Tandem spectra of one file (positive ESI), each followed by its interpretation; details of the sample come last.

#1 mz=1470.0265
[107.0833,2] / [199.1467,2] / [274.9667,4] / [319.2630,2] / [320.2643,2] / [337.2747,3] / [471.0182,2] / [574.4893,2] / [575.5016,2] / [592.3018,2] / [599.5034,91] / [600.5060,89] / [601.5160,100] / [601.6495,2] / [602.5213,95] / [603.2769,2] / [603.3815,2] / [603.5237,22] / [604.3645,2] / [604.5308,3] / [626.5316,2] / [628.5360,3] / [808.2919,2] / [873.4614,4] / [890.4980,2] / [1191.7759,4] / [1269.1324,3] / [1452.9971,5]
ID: No annotation. Retention time: 9.5 min.

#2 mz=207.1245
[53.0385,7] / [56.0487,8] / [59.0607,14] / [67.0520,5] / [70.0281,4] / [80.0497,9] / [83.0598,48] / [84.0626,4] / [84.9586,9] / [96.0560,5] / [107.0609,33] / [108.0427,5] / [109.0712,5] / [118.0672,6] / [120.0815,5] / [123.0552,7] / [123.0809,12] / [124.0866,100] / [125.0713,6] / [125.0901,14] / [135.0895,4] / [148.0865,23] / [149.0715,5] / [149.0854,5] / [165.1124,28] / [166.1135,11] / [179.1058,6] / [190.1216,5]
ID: Ion formula C10H15N4O+; adduct and structure open. Retention time: 9.5 min.
Assigned peaks: 165.1124: C8H13N4+ loss of C2H2O; 149.0715: C8H9N2O+ loss of C2H6N2; 148.0865: C8H10N3+ loss of C2H5NO; 125.0713: C6H9N2O+ loss of C4H6N2; 124.0866: C6H10N3+ loss of C4H5NO; 123.0809: C8H11O+ loss of C2H4N4; 123.0552: C6H7N2O+ loss of C4H8N2; 120.0815: C8H10N+ loss of C2H5N3O; 107.0609: C6H7N2+ loss of C4H8N2O; 96.0560: C4H6N3+ loss of C6H9NO; 83.0598: C4H7N2+ loss of C6H8N2O; 80.0497: C5H6N+ loss of C5H9N3O; 59.0607: C2H7N2+ loss of C8H8N2O; 56.0487: C3H6N+ loss of C7H9N3O; 53.0385: C4H5+ loss of C6H10N4O

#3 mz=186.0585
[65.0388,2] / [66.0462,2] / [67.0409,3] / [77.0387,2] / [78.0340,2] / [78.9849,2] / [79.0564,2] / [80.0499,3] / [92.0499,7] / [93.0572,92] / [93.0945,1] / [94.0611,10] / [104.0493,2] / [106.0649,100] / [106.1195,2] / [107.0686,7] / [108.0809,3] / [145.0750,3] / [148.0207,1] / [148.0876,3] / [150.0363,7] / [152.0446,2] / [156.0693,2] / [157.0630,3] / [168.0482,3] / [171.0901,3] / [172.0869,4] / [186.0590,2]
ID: Ion C8H12NO2S+, likely [M+H]+ of C8H11NO2S; structure open. Retention time: 9.5 min.
Assigned peaks: 186.0590: C8H12NO2S+ (precursor); 150.0363: C8H8NS+ loss of 2 H2O; 106.0649: C7H8N+ loss of CH4O2S; 93.0572: C6H7N+•; 92.0499: C6H6N+ loss of C2H6O2S

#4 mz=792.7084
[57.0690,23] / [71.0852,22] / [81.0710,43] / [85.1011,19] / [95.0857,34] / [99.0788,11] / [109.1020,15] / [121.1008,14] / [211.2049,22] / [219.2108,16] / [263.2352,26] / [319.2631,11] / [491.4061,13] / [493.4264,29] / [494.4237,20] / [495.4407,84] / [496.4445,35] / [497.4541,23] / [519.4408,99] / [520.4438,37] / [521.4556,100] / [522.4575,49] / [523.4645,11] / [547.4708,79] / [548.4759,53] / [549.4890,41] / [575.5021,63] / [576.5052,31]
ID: Level 3: TG 46:2 | C49H90O6 | [M+NH4]+. Retention time: 9.6 min.
Assigned peaks: 575.5021: C37H67O4+; 547.4708: C35H63O4+; 521.4556: C33H61O4+; 519.4408: C33H59O4+; 497.4541: C31H61O4+; 495.4407: C31H59O4+; 319.2631: C21H35O2+; 219.2108: C16H27+; 211.2049: C14H27O+; 121.1008: C9H13+; 95.0857: C7H11+; 85.1011: C6H13+; 71.0852: C5H11+; 57.0690: C4H9+

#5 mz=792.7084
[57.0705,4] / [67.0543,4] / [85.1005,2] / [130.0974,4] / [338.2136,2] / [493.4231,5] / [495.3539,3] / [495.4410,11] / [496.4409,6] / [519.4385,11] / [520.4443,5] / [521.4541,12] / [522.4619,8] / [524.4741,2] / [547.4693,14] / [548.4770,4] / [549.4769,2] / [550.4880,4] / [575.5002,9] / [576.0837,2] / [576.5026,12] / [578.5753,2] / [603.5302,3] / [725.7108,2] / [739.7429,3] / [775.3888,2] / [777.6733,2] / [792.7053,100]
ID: Level 3: TG 46:2 | C49H90O6 | [M+NH4]+. Retention time: 9.6 min.
Assigned peaks: 792.7053: C49H94NO6+ (precursor); 575.5002: C37H67O4+; 548.4770: C35H64O4+•; 547.4693: C35H63O4+; 521.4541: C33H61O4+; 519.4385: C33H59O4+; 495.4410: C31H59O4+; 493.4231: C31H57O4+; 85.1005: C6H13+; 67.0543: C5H7+; 57.0705: C4H9+

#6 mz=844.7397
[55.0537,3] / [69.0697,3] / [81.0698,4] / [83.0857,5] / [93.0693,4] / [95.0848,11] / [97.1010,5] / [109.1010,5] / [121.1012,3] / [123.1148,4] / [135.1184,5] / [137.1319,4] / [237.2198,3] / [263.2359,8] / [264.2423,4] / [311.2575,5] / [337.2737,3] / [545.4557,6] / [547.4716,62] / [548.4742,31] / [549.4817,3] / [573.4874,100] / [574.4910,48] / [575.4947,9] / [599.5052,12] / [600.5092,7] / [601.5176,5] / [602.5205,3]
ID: [M+NH4]+ of TG 50:4, C53H94O6 (rule-based lipid annotation). Retention time: 9.6 min.
Assigned peaks: 601.5176: C39H69O4+; 573.4874: C37H65O4+; 547.4716: C35H63O4+; 545.4557: C35H61O4+; 311.2575: C19H35O3+; 263.2359: C18H31O+; 109.1010: C8H13+; 97.1010: C7H13+; 95.0848: C7H11+; 83.0857: C6H11+

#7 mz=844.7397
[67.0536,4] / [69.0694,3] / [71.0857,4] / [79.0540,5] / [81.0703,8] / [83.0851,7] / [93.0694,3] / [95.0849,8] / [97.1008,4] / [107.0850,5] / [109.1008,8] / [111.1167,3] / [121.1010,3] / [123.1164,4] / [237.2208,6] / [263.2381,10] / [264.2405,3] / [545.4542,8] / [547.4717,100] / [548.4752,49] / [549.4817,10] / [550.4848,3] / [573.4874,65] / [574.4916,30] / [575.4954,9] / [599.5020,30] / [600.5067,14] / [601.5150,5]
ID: Lipid: TG 50:4 (C53H94O6, [M+NH4]+). Retention time: 9.6 min.
Assigned peaks: 599.5020: C39H67O4+; 573.4874: C37H65O4+; 547.4717: C35H63O4+; 545.4542: C35H61O4+; 237.2208: C16H29O+; 123.1164: C9H15+; 109.1008: C8H13+; 107.0850: C8H11+; 97.1008: C7H13+; 95.0849: C7H11+; 83.0851: C6H11+; 81.0703: C6H9+; 79.0540: C6H7+; 71.0857: C5H11+

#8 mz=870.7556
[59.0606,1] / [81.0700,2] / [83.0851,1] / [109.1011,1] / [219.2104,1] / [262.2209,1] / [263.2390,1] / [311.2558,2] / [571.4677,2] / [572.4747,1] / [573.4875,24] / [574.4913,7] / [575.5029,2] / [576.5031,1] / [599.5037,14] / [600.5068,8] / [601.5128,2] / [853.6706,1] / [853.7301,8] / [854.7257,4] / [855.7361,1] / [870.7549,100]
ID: triacylglycerol; TG 52:5; C55H96O6; [M+NH4]+. Retention time: 9.7 min.
Assigned peaks: 870.7549: C55H100NO6+ (precursor); 599.5037: C39H67O4+; 575.5029: C37H67O4+; 573.4875: C37H65O4+; 81.0700: C6H9+

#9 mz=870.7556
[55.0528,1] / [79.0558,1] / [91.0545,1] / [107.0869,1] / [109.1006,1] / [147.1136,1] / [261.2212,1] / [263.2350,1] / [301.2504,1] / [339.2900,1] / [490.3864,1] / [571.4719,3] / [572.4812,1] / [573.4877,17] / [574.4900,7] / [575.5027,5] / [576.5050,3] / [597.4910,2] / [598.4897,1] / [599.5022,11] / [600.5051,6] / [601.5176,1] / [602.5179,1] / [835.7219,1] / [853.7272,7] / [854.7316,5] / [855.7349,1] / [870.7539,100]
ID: [M+NH4]+ of TG 52:5, C55H96O6 (rule-based lipid annotation). Retention time: 9.7 min.
Assigned peaks: 870.7539: C55H100NO6+ (precursor); 854.7316: C55H98O6+•; 853.7272: C55H97O6+ loss of NH3; 601.5176: C39H69O4+; 599.5022: C39H67O4+; 575.5027: C37H67O4+; 573.4877: C37H65O4+; 571.4719: C37H63O4+

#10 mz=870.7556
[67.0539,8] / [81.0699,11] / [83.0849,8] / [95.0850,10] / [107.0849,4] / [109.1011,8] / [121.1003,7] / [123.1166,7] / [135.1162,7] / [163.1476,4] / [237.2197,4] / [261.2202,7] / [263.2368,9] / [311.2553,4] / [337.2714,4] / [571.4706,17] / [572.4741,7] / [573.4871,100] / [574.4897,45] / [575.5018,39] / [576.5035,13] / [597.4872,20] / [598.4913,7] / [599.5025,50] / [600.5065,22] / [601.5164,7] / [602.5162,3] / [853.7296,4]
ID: Lipid: TG 52:5 (C55H96O6, [M+NH4]+). Retention time: 9.7 min.
Assigned peaks: 853.7296: C55H97O6+ loss of NH3; 601.5164: C39H69O4+; 599.5025: C39H67O4+; 597.4872: C39H65O4+; 575.5018: C37H67O4+; 573.4871: C37H65O4+; 571.4706: C37H63O4+; 263.2368: C18H31O+; 261.2202: C18H29O+; 163.1476: C12H19+; 135.1162: C10H15+; 123.1166: C9H15+; 121.1003: C9H13+; 109.1011: C8H13+; 95.0850: C7H11+; 83.0849: C6H11+; 81.0699: C6H9+; 67.0539: C5H7+

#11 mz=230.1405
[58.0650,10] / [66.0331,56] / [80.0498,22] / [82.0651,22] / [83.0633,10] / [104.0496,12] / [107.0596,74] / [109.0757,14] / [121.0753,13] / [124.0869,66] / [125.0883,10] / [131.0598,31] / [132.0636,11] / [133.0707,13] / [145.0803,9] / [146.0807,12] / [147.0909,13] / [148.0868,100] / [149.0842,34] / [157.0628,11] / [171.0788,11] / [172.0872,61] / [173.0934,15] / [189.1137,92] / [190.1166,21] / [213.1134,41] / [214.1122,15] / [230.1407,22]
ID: Best ion formula, uncertain: C12H16N5+. Retention time: 9.7 min.
Assigned peaks: 230.1407: C12H16N5+ (precursor); 213.1134: C12H13N4+ loss of NH3; 189.1137: C10H13N4+ loss of C2H3N; 172.0872: C10H10N3+ loss of C2H6N2; 171.0788: C10H9N3+•; 157.0628: C9H7N3+•; 148.0868: C8H10N3+ loss of C4H6N2; 147.0909: C9H11N2+ loss of C3H5N3; 131.0598: C8H7N2+ loss of C4H9N3; 124.0869: C6H10N3+ loss of C6H6N2; 121.0753: C7H9N2+ loss of C5H7N3; 109.0757: C6H9N2+ loss of C6H7N3; 107.0596: C6H7N2+ loss of C6H9N3; 104.0496: C7H6N+ loss of C5H10N4; 82.0651: C5H8N+ loss of C7H8N4; 80.0498: C5H6N+ loss of C7H10N4; 66.0331: C4H4N+ loss of C8H12N4; 58.0650: C3H8N+ loss of C9H8N4

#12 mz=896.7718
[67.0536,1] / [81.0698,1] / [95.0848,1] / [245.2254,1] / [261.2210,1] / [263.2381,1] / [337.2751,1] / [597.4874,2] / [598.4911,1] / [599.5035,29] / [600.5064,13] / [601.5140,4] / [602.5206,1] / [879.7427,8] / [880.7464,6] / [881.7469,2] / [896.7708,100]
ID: Level 3: TG 54:6 | C57H98O6 | [M+NH4]+. Retention time: 9.8 min.
Assigned peaks: 896.7708: C57H102NO6+ (precursor); 880.7464: C57H100O6+•; 879.7427: C57H99O6+ loss of NH3; 599.5035: C39H67O4+; 597.4874: C39H65O4+; 261.2210: C18H29O+

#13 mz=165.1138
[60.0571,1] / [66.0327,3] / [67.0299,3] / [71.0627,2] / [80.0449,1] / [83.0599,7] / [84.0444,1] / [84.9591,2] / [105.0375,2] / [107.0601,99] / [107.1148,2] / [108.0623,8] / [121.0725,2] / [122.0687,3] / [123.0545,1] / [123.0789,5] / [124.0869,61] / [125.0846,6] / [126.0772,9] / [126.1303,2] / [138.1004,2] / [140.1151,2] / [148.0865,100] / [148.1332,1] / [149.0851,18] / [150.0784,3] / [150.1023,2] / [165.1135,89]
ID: Ion formula C8H13N4+; adduct and structure open. Retention time: 9.8 min.
Assigned peaks: 165.1135: C8H13N4+ (precursor); 148.0865: C8H10N3+ loss of NH3; 124.0869: C6H10N3+ loss of C2H3N; 107.0601: C6H7N2+ loss of C2H6N2; 83.0599: C4H7N2+ loss of C4H6N2

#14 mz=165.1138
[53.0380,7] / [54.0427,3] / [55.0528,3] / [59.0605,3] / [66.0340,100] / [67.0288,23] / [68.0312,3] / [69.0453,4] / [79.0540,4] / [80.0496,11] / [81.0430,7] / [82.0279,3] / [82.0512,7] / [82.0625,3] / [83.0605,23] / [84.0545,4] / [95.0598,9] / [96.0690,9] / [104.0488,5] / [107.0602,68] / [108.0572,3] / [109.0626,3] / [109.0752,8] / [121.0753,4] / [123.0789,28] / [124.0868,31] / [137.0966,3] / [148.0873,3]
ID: Ion formula C8H13N4+; adduct and structure open. Retention time: 9.8 min.
Assigned peaks: 124.0868: C6H10N3+ loss of C2H3N; 123.0789: C6H9N3+•; 109.0752: C6H9N2+ loss of C2H4N2; 107.0602: C6H7N2+ loss of C2H6N2; 104.0488: C7H6N+ loss of CH7N3; 95.0598: C5H7N2+ loss of C3H6N2; 83.0605: C4H7N2+ loss of C4H6N2; 80.0496: C5H6N+ loss of C3H7N3; 67.0288: C3H3N2+ loss of C5H10N2; 66.0340: C4H4N+ loss of C4H9N3; 53.0380: C4H5+ loss of C4H8N4

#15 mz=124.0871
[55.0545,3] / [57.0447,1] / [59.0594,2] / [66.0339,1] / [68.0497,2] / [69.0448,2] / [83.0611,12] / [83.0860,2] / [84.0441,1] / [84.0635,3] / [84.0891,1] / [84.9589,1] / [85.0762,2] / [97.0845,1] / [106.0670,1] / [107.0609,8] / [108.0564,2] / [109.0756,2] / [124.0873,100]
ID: Ion formula C6H10N3+; adduct and structure open. Retention time: 9.9 min.
Assigned peaks: 124.0873: C6H10N3+ (precursor); 107.0609: C6H7N2+ loss of NH3; 85.0762: C4H9N2+ loss of C2HN; 83.0611: C4H7N2+ loss of C2H3N; 69.0448: C3H5N2+ loss of C3H5N; 68.0497: C4H6N+ loss of C2H4N2; 66.0339: C4H4N+ loss of C2H6N2; 59.0594: C2H7N2+ loss of C4H3N; 57.0447: C2H5N2+ loss of C4H5N; 55.0545: C4H7+ loss of C2H3N3

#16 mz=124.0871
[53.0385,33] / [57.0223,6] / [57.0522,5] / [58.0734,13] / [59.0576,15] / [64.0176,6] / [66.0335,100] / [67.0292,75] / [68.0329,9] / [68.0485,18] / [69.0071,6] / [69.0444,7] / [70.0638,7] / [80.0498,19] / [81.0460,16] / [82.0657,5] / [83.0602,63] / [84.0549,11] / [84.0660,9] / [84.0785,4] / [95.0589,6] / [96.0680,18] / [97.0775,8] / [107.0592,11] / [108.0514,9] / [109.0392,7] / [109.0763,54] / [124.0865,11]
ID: Ion formula C6H10N3+; adduct and structure open. Retention time: 9.9 min.
Assigned peaks: 124.0865: C6H10N3+ (precursor); 107.0592: C6H7N2+ loss of NH3; 84.0549: C3H6N3+ loss of C3H4; 83.0602: C4H7N2+ loss of C2H3N; 82.0657: C5H8N+ loss of CH2N2; 80.0498: C5H6N+ loss of CH4N2; 69.0444: C3H5N2+ loss of C3H5N; 68.0485: C4H6N+ loss of C2H4N2; 67.0292: C3H3N2+ loss of C3H7N; 66.0335: C4H4N+ loss of C2H6N2; 64.0176: C4H2N+ loss of C2H8N2; 53.0385: C4H5+ loss of C2H5N3

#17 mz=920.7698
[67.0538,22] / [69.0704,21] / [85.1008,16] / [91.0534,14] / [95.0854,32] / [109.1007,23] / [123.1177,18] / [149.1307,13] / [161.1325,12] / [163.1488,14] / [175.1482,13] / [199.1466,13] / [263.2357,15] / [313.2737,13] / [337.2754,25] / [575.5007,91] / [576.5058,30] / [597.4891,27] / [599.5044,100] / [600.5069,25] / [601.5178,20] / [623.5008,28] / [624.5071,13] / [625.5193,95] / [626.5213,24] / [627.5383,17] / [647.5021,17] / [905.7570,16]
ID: Ion formula C59H102NO6+; adduct and structure open. Likely class: Glycerolipids. Retention time: 9.9 min.
Assigned peaks: 647.5021: C43H67O4+; 627.5383: C44H69NO+•; 625.5193: C41H69O4+; 623.5008: C41H67O4+; 601.5178: C39H69O4+; 575.5007: C37H67O4+; 337.2754: C24H35N+•; 313.2737: C19H37O3+; 263.2357: C18H31O+; 175.1482: C13H19+; 163.1488: C12H19+; 161.1325: C12H17+; 109.1007: C8H13+; 95.0854: C7H11+; 91.0534: C7H7+; 85.1008: C6H13+; 69.0704: C5H9+; 67.0538: C5H7+

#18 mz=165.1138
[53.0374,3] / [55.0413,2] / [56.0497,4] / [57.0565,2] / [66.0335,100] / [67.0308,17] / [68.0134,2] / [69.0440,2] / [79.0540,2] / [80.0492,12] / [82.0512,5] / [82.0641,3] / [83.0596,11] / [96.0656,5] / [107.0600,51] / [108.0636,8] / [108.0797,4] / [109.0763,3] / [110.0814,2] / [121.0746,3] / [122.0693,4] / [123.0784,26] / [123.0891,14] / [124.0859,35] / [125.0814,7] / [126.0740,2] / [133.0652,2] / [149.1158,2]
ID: Ion formula C8H13N4+; adduct and structure open. Retention time: 9.9 min.
Assigned peaks: 124.0859: C6H10N3+ loss of C2H3N; 123.0784: C6H9N3+•; 107.0600: C6H7N2+ loss of C2H6N2; 83.0596: C4H7N2+ loss of C4H6N2; 80.0492: C5H6N+ loss of C3H7N3; 66.0335: C4H4N+ loss of C4H9N3

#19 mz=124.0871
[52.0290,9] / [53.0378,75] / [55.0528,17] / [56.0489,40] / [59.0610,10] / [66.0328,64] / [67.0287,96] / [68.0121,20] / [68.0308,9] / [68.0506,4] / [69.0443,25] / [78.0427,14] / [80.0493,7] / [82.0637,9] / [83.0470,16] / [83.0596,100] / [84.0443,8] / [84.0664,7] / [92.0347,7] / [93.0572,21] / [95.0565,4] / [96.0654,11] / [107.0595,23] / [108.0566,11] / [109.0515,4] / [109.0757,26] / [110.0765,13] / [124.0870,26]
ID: Ion formula C6H10N3+; adduct and structure open. Likely class: Diazines. Retention time: 9.9 min.
Assigned peaks: 124.0870: C6H10N3+ (precursor); 107.0595: C6H7N2+ loss of NH3; 83.0596: C4H7N2+ loss of C2H3N; 80.0493: C5H6N+ loss of CH4N2; 69.0443: C3H5N2+ loss of C3H5N; 67.0287: C3H3N2+ loss of C3H7N; 66.0328: C4H4N+ loss of C2H6N2; 59.0610: C2H7N2+ loss of C4H3N; 56.0489: C3H6N+ loss of C3H4N2; 53.0378: C4H5+ loss of C2H5N3

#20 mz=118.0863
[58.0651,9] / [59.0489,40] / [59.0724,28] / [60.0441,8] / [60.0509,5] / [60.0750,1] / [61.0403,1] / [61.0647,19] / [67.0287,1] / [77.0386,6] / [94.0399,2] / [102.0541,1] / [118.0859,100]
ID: Ion formula C5H12NO2+; adduct and structure open. Retention time: 9.9 min.
Assigned peaks: 118.0859: C5H12NO2+ (precursor); 61.0647: C3H9O+ loss of C2H3NO; 60.0441: C2H6NO+ loss of C3H6O; 59.0489: C3H7O+ loss of C2H5NO; 58.0651: C3H8N+ loss of C2H4O2
Chance of each structure for C5H12NO2 [M]+: methoxycarbonyl(trimethyl)azanium, COC(=O)[N+](C)(C)C: 0.26; C[N+](C)(C)COC=O (in silico): 0.04; not listed: 0.70

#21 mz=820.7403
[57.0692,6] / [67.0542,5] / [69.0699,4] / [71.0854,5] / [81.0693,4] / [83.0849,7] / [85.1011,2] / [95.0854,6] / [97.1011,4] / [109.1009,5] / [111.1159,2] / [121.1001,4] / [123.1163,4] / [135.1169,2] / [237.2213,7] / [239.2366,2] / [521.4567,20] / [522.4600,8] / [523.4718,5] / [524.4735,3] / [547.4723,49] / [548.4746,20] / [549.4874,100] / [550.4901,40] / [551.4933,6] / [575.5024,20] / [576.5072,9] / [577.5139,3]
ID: Lipid: TG 48:2 (C51H94O6, [M+NH4]+). Sum composition; the individual chains are not resolved. Retention time: 10.0 min.
Assigned peaks: 575.5024: C37H67O4+; 549.4874: C35H65O4+; 547.4723: C35H63O4+; 523.4718: C33H63O4+; 521.4567: C33H61O4+; 237.2213: C16H29O+; 123.1163: C9H15+; 109.1009: C8H13+; 95.0854: C7H11+; 83.0849: C6H11+; 81.0693: C6H9+; 71.0854: C5H11+; 69.0699: C5H9+; 67.0542: C5H7+; 57.0692: C4H9+

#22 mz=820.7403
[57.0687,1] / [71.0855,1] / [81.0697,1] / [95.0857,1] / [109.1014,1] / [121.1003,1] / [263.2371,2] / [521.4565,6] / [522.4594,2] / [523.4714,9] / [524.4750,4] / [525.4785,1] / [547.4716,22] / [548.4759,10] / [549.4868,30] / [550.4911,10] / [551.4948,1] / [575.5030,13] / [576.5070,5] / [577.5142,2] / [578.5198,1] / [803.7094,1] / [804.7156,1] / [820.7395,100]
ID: Level 3: TG 48:2 | C51H94O6 | [M+NH4]+. Retention time: 10.0 min.
Assigned peaks: 820.7395: C51H98NO6+ (precursor); 575.5030: C37H67O4+; 549.4868: C35H65O4+; 547.4716: C35H63O4+; 523.4714: C33H63O4+; 521.4565: C33H61O4+; 263.2371: C18H31O+; 95.0857: C7H11+

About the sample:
Method: lipidomics CSH positive MS/MS
Run type: pooled QC
Dataset: Metabolomics Workbench ST000354 - GNPS - Metabolite comparison of mouse gastric tissue and glands
Tags: Metabolomics Workbench, ST000354
